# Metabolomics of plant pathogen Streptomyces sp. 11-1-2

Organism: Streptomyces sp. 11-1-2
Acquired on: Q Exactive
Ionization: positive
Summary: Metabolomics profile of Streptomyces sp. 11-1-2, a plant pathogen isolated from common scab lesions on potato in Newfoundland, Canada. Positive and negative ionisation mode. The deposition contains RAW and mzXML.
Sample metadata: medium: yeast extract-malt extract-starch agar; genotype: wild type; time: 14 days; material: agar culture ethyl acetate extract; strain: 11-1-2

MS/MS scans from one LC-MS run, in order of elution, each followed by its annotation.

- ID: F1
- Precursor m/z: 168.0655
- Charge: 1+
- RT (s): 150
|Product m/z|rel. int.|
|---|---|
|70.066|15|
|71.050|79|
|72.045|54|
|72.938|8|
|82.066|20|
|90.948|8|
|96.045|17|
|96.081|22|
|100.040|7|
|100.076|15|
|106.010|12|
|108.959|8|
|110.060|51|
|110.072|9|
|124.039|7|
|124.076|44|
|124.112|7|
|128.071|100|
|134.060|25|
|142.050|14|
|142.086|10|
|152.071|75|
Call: The ion is C8H10NO3+.
Annotated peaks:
70.066 = C4H8N+ (loss of C4H2O3)
71.050 = C4H7O+ (loss of C4H3NO2)
72.045 = C3H6NO+ (loss of C5H4O2)
82.066 = C5H8N+ (loss of C3H2O3)
96.045 = C5H6NO+ (loss of C3H4O2)
96.081 = C6H10N+ (loss of C2O3)
100.040 = C4H6NO2+ (loss of C4H4O)
110.060 = C6H8NO+ (loss of C2H2O2)
124.039 = C6H6NO2+ (loss of C2H4O)
124.076 = C7H10NO+ (loss of CO2)
142.050 = C6H8NO3+ (loss of C2H2)

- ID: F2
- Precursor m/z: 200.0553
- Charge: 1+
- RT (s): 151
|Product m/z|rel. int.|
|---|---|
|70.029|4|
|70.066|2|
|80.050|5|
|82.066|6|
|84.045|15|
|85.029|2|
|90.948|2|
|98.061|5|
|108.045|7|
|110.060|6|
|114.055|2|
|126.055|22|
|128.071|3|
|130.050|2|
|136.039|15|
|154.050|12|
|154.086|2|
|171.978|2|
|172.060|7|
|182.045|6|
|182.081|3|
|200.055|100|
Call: The ion is C8H10NO5+.
Annotated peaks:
70.029 = C3H4NO+ (loss of C5H6O4)
70.066 = C4H8N+ (loss of C4H2O5)
80.050 = C5H6N+ (loss of C3H4O5)
82.066 = C5H8N+ (loss of C3H2O5)
84.045 = C4H6NO+ (loss of C4H4O4)
85.029 = C4H5O2+ (loss of C4H5NO3)
98.061 = C5H8NO+ (loss of C3H2O4)
108.045 = C6H6NO+ (loss of C2H4O4)
110.060 = C6H8NO+ (loss of C2H2O4)
114.055 = C5H8NO2+ (loss of C3H2O3)
126.055 = C6H8NO2+ (loss of C2H2O3)
128.071 = C6H10NO2+ (loss of C2O3)
130.050 = C5H8NO3+ (loss of C3H2O2)
136.039 = C7H6NO2+ (loss of CH2O2 + H2O)
154.050 = C7H8NO3+ (loss of CH2O2)
172.060 = C7H10NO4+ (loss of CO)
182.045 = C8H8NO4+ (loss of H2O)
200.055 = C8H10NO5+ precursor

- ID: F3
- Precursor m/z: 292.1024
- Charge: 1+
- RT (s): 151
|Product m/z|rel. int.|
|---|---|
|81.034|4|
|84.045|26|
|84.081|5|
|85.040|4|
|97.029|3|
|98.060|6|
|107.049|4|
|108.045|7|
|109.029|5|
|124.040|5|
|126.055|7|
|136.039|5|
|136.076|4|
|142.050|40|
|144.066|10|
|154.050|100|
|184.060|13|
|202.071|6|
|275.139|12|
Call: The ion is C11H18NO8+.
Annotated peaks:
84.045 = C4H6NO+
84.081 = C5H10N+
98.060 = C5H8NO+ (loss of C6H10O7)
108.045 = C6H6NO+ (loss of C5H12O7)
109.029 = C6H5O2+ (loss of C5H13NO6)
124.040 = C6H6NO2+ (loss of C5H12O6)
126.055 = C6H8NO2+ (loss of C5H10O6)
136.039 = C7H6NO2+ (loss of C4H12O6)
142.050 = C6H8NO3+ (loss of C5H10O5)
144.066 = C6H10NO3+ (loss of C5H8O5)
154.050 = C7H8NO3+ (loss of C4H10O5)
184.060 = C8H10NO4+ (loss of C3H8O4)
202.071 = C8H12NO5+ (loss of C3H6O3)

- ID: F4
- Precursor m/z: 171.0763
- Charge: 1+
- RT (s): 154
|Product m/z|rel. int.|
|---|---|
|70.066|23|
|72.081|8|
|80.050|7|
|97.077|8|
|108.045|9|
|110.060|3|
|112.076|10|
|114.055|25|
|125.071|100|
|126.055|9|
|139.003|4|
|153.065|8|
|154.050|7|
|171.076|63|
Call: The ion is C7H11N2O3+. Likely class: Carboxylic acids and derivatives.
Annotated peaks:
70.066 = C4H8N+ (loss of C3H3NO3)
72.081 = C4H10N+ (loss of C3HNO3)
80.050 = C5H6N+ (loss of C2H5NO3)
97.077 = C5H9N2+ (loss of C2H2O3)
108.045 = C6H6NO+ (loss of CH5NO2)
112.076 = C6H10NO+ (loss of CHNO2)
114.055 = C5H8NO2+ (loss of C2H3NO)
125.071 = C6H9N2O+ (loss of CH2O2)
126.055 = C6H8NO2+ (loss of CH3NO)
153.065 = C7H9N2O2+ (loss of H2O)
154.050 = C7H8NO3+ (loss of NH3)
171.076 = C7H11N2O3+ precursor

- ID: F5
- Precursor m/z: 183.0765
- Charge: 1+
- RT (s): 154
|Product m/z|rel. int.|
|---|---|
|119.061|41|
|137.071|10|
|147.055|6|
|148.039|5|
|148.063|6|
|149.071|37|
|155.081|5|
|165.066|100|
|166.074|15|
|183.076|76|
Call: Ion C8H11N2O3+, likely [M+H]+ of C8H10N2O3; structure open.
Ranked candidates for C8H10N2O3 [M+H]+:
0.39 Cc1ncc(CO)c(C=NO)c1O
0.08 Cc1c(CO)cnc(C=NO)c1O
0.53 something else
Annotated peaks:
119.061 = C7H7N2+ (loss of CH2O2 + H2O)
137.071 = C7H9N2O+ (loss of CH2O2)
147.055 = C8H7N2O+ (loss of 2 H2O)
148.039 = C8H6NO2+ (loss of H2O + NH3)
155.081 = C7H11N2O2+ (loss of CO)
165.066 = C8H9N2O2+ (loss of H2O)
166.074 = C8H10N2O2+•
183.076 = C8H11N2O3+ precursor

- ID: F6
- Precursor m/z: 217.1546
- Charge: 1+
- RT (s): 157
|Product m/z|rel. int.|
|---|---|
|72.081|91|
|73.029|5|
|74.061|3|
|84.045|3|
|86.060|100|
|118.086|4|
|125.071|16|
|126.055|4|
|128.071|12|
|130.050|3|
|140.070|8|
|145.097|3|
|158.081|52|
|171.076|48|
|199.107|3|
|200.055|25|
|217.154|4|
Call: Ion C10H21N2O3+, likely [M+H]+ of C10H20N2O3; structure open. Likely class: Carboxylic acids and derivatives.
Annotated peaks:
72.081 = C4H10N+ (loss of C6H11NO3)
73.029 = C3H5O2+ (loss of C7H16N2O)
86.060 = C4H8NO+ (loss of C6H13NO2)
128.071 = C6H10NO2+ (loss of C4H11NO)
140.070 = C7H10NO2+ (loss of C3H11NO)
158.081 = C7H12NO3+ (loss of C3H9N)
217.154 = C10H21N2O3+ precursor

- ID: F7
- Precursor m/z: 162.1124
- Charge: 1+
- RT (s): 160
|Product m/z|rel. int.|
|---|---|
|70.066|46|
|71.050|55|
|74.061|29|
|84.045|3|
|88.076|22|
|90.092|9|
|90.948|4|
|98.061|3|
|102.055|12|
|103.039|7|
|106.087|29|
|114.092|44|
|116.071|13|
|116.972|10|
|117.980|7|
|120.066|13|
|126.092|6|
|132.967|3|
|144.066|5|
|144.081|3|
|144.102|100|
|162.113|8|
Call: The ion is C7H16NO3+.
Annotated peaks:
70.066 = C4H8N+ (loss of C3H8O3)
71.050 = C4H7O+ (loss of C3H9NO2)
74.061 = C3H8NO+ (loss of C4H8O2)
88.076 = C4H10NO+ (loss of C3H6O2)
90.092 = C4H12NO+ (loss of C3H4O2)
102.055 = C4H8NO2+ (loss of C3H8O)
103.039 = C4H7O3+ (loss of C3H9N)
106.087 = C4H12NO2+ (loss of C3H4O)
114.092 = C6H12NO+ (loss of CH4O2)
116.071 = C5H10NO2+ (loss of C2H6O)
120.066 = C4H10NO3+ (loss of C3H6)
126.092 = C7H12NO+ (loss of 2 H2O)
144.102 = C7H14NO2+ (loss of H2O)
162.113 = C7H16NO3+ precursor

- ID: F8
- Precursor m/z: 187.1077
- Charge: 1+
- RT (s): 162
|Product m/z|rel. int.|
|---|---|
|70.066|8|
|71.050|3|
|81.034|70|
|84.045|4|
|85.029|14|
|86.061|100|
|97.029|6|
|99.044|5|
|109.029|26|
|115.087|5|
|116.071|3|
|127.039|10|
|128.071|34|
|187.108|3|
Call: The ion is C8H15N2O3+.
Annotated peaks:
70.066 = C4H8N+ (loss of C4H7NO3)
81.034 = C5H5O+ (loss of C3H10N2O2)
84.045 = C4H6NO+ (loss of C4H9NO2)
85.029 = C4H5O2+ (loss of C4H10N2O)
86.061 = C4H8NO+ (loss of C4H7NO2)
97.029 = C5H5O2+ (loss of C3H10N2O)
99.044 = C5H7O2+ (loss of C3H8N2O)
109.029 = C6H5O2+ (loss of C2H10N2O)
115.087 = C5H11N2O+ (loss of C3H4O2)
127.039 = C6H7O3+ (loss of C2H8N2)
128.071 = C6H10NO2+ (loss of C2H5NO)
187.108 = C8H15N2O3+ precursor

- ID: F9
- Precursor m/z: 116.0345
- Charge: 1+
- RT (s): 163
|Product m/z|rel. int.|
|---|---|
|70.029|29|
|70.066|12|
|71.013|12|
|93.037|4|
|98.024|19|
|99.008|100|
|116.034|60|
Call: Ion C4H6NO3+, likely [M+H]+ of C4H5NO3; structure open.
Ranked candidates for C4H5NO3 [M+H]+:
0.35 Maleamic acid, NC(=O)C=CC(=O)O
0.04 1H-pyrrole-2,3,5-triol, Oc1cc(O)c(O)[nH]1
0.04 4-hydroxy-2-oxobut-3-enamide, NC(=O)C(=O)C=CO
0.57 something else
Annotated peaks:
70.029 = C3H4NO+ (loss of CH2O2)
71.013 = C3H3O2+ (loss of CH3NO)
98.024 = C4H4NO2+ (loss of H2O)
99.008 = C4H3O3+ (loss of NH3)
116.034 = C4H6NO3+ precursor

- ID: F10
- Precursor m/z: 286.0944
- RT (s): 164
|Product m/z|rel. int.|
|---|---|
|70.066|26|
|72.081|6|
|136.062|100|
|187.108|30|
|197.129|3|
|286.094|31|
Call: Unknown.

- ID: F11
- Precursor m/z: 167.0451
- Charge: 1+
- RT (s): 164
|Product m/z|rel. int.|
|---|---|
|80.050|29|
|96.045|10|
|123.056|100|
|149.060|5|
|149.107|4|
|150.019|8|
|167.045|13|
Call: Ion C7H7N2O3+, likely [M+H]+ of C7H6N2O3; structure open.
Annotated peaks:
80.050 = C5H6N+ (loss of C2HNO3)
96.045 = C5H6NO+ (loss of C2HNO2)
123.056 = C6H7N2O+ (loss of CO2)
150.019 = C7H4NO3+ (loss of NH3)
167.045 = C7H7N2O3+ precursor

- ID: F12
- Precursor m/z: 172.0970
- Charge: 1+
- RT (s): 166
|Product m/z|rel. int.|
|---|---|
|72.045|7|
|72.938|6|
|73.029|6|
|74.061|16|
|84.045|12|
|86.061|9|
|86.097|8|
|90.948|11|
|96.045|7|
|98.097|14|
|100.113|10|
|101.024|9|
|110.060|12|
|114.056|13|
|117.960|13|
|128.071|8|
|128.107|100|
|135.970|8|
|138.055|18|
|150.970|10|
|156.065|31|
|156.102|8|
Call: The ion is C8H14NO3+.
Annotated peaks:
72.045 = C3H6NO+ (loss of C5H8O2)
73.029 = C3H5O2+ (loss of C5H9NO)
74.061 = C3H8NO+ (loss of C5H6O2)
84.045 = C4H6NO+ (loss of C4H8O2)
86.061 = C4H8NO+ (loss of C4H6O2)
86.097 = C5H12N+ (loss of C3H2O3)
96.045 = C5H6NO+ (loss of C3H8O2)
98.097 = C6H12N+ (loss of C2H2O3)
100.113 = C6H14N+ (loss of C2O3)
101.024 = C4H5O3+ (loss of C4H9N)
110.060 = C6H8NO+ (loss of C2H6O2)
114.056 = C5H8NO2+ (loss of C3H6O)
128.071 = C6H10NO2+ (loss of C2H4O)
128.107 = C7H14NO+ (loss of CO2)
138.055 = C7H8NO2+ (loss of CH6O)
156.065 = C7H10NO3+ (loss of CH4)

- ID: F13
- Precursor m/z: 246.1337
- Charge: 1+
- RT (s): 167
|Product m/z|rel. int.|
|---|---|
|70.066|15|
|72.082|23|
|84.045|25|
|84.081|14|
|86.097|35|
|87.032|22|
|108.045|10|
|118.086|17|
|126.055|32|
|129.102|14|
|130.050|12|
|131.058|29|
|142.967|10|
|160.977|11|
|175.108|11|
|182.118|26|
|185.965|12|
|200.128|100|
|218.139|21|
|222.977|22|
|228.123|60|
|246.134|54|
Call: The ion is C11H20NO5+.
Annotated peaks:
70.066 = C4H8N+ (loss of C7H12O5)
72.082 = C4H10N+ (loss of C7H10O5)
84.045 = C4H6NO+ (loss of C7H14O4)
84.081 = C5H10N+ (loss of C6H10O5)
86.097 = C5H12N+ (loss of C6H8O5)
108.045 = C6H6NO+ (loss of C5H14O4)
118.086 = C5H12NO2+ (loss of C6H8O3)
126.055 = C6H8NO2+ (loss of C5H12O3)
130.050 = C5H8NO3+ (loss of C6H12O2)
182.118 = C10H16NO2+ (loss of CH2O2 + H2O)
200.128 = C10H18NO3+ (loss of CH2O2)
218.139 = C10H20NO4+ (loss of CO)
228.123 = C11H18NO4+ (loss of H2O)
246.134 = C11H20NO5+ precursor

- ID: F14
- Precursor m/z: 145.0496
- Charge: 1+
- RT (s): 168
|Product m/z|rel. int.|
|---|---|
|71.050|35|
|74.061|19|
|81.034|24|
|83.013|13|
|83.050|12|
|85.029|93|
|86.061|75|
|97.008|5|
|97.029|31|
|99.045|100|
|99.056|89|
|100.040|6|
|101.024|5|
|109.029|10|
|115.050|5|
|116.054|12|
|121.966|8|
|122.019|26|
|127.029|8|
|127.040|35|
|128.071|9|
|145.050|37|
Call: The ion is C6H9O4+.
Annotated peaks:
71.050 = C4H7O+ (loss of C2H2O3)
81.034 = C5H5O+ (loss of CH2O2 + H2O)
83.013 = C4H3O2+ (loss of C2H6O2)
83.050 = C5H7O+ (loss of CH2O3)
85.029 = C4H5O2+ (loss of C2H4O2)
97.029 = C5H5O2+ (loss of CH4O2)
99.045 = C5H7O2+ (loss of CH2O2)
101.024 = C4H5O3+ (loss of C2H4O)
109.029 = C6H5O2+ (loss of 2 H2O)
127.040 = C6H7O3+ (loss of H2O)
145.050 = C6H9O4+ precursor

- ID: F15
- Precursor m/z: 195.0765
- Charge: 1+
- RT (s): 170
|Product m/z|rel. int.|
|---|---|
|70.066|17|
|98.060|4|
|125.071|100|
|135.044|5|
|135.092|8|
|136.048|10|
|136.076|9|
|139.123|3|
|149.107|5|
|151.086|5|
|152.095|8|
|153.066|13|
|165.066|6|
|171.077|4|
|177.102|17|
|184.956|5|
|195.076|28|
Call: The ion is C9H11N2O3+.
Ranked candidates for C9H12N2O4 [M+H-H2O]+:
0.45 O=C(O)CC1NC(=O)C2CCCN2C1=O
0.55 something else
Annotated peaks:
70.066 = C4H8N+ (loss of C5H3NO3)
125.071 = C6H9N2O+ (loss of C3H2O2)
135.044 = C8H7O2+ (loss of CH4N2O)
136.076 = C8H10NO+ (loss of CHNO2)
151.086 = C8H11N2O+ (loss of CO2)
153.066 = C7H9N2O2+ (loss of C2H2O)
165.066 = C8H9N2O2+ (loss of CH2O)
195.076 = C9H11N2O3+ precursor

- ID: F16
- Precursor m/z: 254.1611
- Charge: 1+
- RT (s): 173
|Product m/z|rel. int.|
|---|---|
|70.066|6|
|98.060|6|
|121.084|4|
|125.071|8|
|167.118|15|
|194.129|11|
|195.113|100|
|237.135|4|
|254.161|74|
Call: The ion is C11H20N5O2+.
Annotated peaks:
70.066 = C4H8N+ (loss of C7H12N4O2)
98.060 = C5H8NO+ (loss of C6H12N4O)
125.071 = C6H9N2O+ (loss of C5H11N3O)
167.118 = C9H15N2O+ (loss of C2H5N3O)
194.129 = C10H16N3O+ (loss of CH4N2O)
195.113 = C10H15N2O2+ (loss of CH5N3)
254.161 = C11H20N5O2+ precursor

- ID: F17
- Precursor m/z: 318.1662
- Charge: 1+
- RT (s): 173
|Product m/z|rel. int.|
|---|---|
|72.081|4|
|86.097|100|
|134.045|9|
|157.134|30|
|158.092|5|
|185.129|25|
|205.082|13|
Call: Ion C13H24N3O6+, likely [M+H]+ of C13H23N3O6; structure open.
Annotated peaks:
86.097 = C5H12N+
134.045 = C4H8NO4+ (loss of C9H16N2O2)
157.134 = C8H17N2O+ (loss of C5H7NO5)
158.092 = C6H12N3O2+ (loss of C7H12O4)
185.129 = C9H17N2O2+ (loss of C4H7NO4)
205.082 = C7H13N2O5+ (loss of C6H11NO)

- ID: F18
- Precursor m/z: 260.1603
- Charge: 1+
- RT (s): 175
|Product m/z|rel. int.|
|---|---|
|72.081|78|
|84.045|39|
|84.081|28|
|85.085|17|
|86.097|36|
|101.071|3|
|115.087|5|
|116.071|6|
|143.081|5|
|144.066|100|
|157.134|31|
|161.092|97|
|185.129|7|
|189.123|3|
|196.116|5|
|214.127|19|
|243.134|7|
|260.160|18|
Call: Ion C11H22N3O4+, likely [M+H]+ of C11H21N3O4; structure open.
Ranked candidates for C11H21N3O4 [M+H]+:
0.14 COC(=O)C(CCC(N)=O)NC(=O)C(N)C(C)C (in silico)
0.86 something else
Annotated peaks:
72.081 = C4H10N+ (loss of C7H12N2O4)
84.045 = C4H6NO+ (loss of C7H16N2O3)
84.081 = C5H10N+ (loss of C6H12N2O4)
86.097 = C5H12N+ (loss of C6H10N2O4)
115.087 = C5H11N2O+ (loss of C6H11NO3)
116.071 = C5H10NO2+ (loss of C6H12N2O2)
143.081 = C6H11N2O2+ (loss of C5H11NO2)
144.066 = C6H10NO3+ (loss of C5H12N2O)
157.134 = C8H17N2O+ (loss of C3H5NO3)
161.092 = C6H13N2O3+ (loss of C5H9NO)
185.129 = C9H17N2O2+ (loss of C2H5NO2)
243.134 = C11H19N2O4+ (loss of NH3)
260.160 = C11H22N3O4+ precursor

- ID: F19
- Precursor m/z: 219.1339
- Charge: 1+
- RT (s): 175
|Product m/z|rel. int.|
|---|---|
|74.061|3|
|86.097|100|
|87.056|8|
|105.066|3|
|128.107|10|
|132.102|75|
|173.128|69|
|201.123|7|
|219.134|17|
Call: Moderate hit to Serylleucine, O=C(NC(CC(C)C)C(=O)O)C(N)CO; C9H18N2O4 as [M+H]+. The formula is firmer than the structure.
Annotated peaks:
86.097 = C5H12N+ (loss of C4H7NO4)
87.056 = C3H7N2O+ (loss of C6H12O3)
132.102 = C6H14NO2+ (loss of C3H5NO2)
173.128 = C8H17N2O2+ (loss of CH2O2)
201.123 = C9H17N2O3+ (loss of H2O)
219.134 = C9H19N2O4+ precursor

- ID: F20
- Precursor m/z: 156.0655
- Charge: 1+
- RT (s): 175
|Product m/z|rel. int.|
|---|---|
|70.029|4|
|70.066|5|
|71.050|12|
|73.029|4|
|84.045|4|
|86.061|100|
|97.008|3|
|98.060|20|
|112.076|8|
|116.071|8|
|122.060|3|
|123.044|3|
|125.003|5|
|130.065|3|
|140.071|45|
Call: The ion is C7H10NO3+.
Annotated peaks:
70.029 = C3H4NO+ (loss of C4H6O2)
70.066 = C4H8N+ (loss of C3H2O3)
71.050 = C4H7O+ (loss of C3H3NO2)
73.029 = C3H5O2+ (loss of C4H5NO)
84.045 = C4H6NO+ (loss of C3H4O2)
86.061 = C4H8NO+ (loss of C3H2O2)
98.060 = C5H8NO+ (loss of C2H2O2)
112.076 = C6H10NO+ (loss of CO2)

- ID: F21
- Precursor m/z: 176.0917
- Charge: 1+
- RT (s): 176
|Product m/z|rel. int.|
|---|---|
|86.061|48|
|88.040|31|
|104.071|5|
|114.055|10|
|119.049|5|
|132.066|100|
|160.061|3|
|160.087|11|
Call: Ion C7H14NO4+, likely [M+H]+ of C7H13NO4; structure open.
Annotated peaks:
86.061 = C4H8NO+ (loss of C3H6O3)
88.040 = C3H6NO2+ (loss of C4H8O2)
104.071 = C4H10NO2+ (loss of C3H4O2)
114.055 = C5H8NO2+ (loss of C2H6O2)
132.066 = C5H10NO3+ (loss of C2H4O)

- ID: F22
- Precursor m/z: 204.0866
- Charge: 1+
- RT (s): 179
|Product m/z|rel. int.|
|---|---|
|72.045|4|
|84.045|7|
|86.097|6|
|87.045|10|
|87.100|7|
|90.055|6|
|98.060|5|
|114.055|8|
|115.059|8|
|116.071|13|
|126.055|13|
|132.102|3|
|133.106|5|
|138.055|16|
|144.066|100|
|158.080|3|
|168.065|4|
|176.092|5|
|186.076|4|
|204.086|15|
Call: The ion is C8H14NO5+.
Annotated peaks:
84.045 = C4H6NO+ (loss of C4H8O4)
86.097 = C5H12N+ (loss of C3H2O5)
87.045 = C4H7O2+ (loss of C4H7NO3)
90.055 = C3H8NO2+ (loss of C5H6O3)
98.060 = C5H8NO+ (loss of C3H6O4)
114.055 = C5H8NO2+ (loss of C3H6O3)
116.071 = C5H10NO2+ (loss of C3H4O3)
126.055 = C6H8NO2+ (loss of C2H6O3)
138.055 = C7H8NO2+ (loss of CH6O3)
144.066 = C6H10NO3+ (loss of C2H4O2)
168.065 = C8H10NO3+ (loss of 2 H2O)
176.092 = C7H14NO4+ (loss of CO)
204.086 = C8H14NO5+ precursor

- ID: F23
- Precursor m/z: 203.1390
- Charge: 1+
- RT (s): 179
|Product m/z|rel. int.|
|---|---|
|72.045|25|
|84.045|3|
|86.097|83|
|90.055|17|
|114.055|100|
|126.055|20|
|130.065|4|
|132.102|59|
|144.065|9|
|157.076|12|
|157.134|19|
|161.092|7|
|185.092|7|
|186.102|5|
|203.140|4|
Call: Ion C9H19N2O3+, likely [M+H]+ of C9H18N2O3; structure open.
Annotated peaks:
72.045 = C3H6NO+ (loss of C6H13NO2)
86.097 = C5H12N+ (loss of C4H7NO3)
90.055 = C3H8NO2+ (loss of C6H11NO)
114.055 = C5H8NO2+ (loss of C4H11NO)
126.055 = C6H8NO2+ (loss of C3H11NO)
132.102 = C6H14NO2+ (loss of C3H5NO)
144.065 = C6H10NO3+ (loss of C3H9N)
157.134 = C8H17N2O+ (loss of CH2O2)
161.092 = C6H13N2O3+ (loss of C3H6)
203.140 = C9H19N2O3+ precursor

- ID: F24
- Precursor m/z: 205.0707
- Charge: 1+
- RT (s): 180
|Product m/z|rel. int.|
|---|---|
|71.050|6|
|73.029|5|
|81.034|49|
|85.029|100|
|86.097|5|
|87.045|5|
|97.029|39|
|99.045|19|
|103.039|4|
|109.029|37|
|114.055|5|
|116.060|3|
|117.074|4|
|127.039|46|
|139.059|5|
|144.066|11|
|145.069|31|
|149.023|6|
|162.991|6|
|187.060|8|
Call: The ion is C8H13O6+.
Annotated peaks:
71.050 = C4H7O+ (loss of C4H6O5)
73.029 = C3H5O2+ (loss of C5H8O4)
81.034 = C5H5O+ (loss of C3H8O5)
85.029 = C4H5O2+ (loss of C4H8O4)
87.045 = C4H7O2+ (loss of C4H6O4)
97.029 = C5H5O2+ (loss of C3H8O4)
99.045 = C5H7O2+ (loss of C3H6O4)
103.039 = C4H7O3+ (loss of C4H6O3)
109.029 = C6H5O2+ (loss of C2H8O4)
127.039 = C6H7O3+ (loss of C2H6O3)
187.060 = C8H11O5+ (loss of H2O)

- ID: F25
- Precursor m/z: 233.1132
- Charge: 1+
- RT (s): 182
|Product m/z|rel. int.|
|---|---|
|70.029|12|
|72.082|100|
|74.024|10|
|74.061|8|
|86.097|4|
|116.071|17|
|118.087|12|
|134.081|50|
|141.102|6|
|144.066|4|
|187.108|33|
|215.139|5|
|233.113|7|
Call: Ion C9H17N2O5+, likely [M+H]+ of C9H16N2O5; structure open.
Ranked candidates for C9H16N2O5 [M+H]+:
0.15 CC(C)C(NC(=O)CC(N)C(=O)O)C(=O)O
0.06 Aspartyl-Valine, CC(C)C(NC(=O)C(N)CC(=O)O)C(=O)O
0.79 something else
Annotated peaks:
70.029 = C3H4NO+ (loss of C6H13NO4)
72.082 = C4H10N+ (loss of C5H7NO5)
74.024 = C2H4NO2+ (loss of C7H13NO3)
74.061 = C3H8NO+ (loss of C6H9NO4)
116.071 = C5H10NO2+ (loss of C4H7NO3)
118.087 = C5H12NO2+ (loss of C4H5NO3)
134.081 = C5H12NO3+ (loss of C4H5NO2)
141.102 = C7H13N2O+ (loss of C2H4O4)
187.108 = C8H15N2O3+ (loss of CH2O2)
233.113 = C9H17N2O5+ precursor
